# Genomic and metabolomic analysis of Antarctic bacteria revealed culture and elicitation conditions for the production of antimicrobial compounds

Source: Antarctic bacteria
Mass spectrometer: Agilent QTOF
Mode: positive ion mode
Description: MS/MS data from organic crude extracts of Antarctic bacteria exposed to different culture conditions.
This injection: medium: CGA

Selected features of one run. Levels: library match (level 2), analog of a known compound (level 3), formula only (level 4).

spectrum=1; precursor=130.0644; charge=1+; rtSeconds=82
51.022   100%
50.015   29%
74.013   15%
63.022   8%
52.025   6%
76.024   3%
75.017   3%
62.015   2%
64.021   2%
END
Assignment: C9H7N, seen as [M+H]+. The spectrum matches Quinoline, c1ccc2ncccc2c1 (MSI level 2). Compound class: Organoheterocyclic compounds > Quinolines and derivatives.
Assigned peaks: 63.022 C5H3+; 51.022 C4H3+

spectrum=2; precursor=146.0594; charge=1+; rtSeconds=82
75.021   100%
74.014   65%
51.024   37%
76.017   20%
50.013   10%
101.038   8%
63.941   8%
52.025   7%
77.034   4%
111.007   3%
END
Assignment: The ion is C9H8NO+.
Assigned peaks: 101.038 C8H5+; 51.024 C4H3+

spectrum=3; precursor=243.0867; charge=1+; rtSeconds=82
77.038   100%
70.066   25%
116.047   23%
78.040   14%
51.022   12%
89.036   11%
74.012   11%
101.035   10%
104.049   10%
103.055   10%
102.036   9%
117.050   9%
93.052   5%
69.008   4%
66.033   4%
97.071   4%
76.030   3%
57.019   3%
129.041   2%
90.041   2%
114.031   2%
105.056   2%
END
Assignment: lumichrome, Cc1cc2nc3[nH]c(=O)[nH]c(=O)c3nc2cc1C; C12H10N4O2, [M+H]+. No standard was run. Likely class: Pteridines and derivatives.
Structure candidates for C12H10N4O2 [M+H]+, most likely first: 0.95 lumichrome, Cc1cc2nc3[nH]c(=O)[nH]c(=O)c3nc2cc1C; 0.05 none of these
Assigned peaks: 104.049 C7H6N+; 103.055 C8H7+; 101.035 C3H5N2O2+; 77.038 C6H5+ phenyl; 69.008 C2HN2O+; 51.022 C4H3+
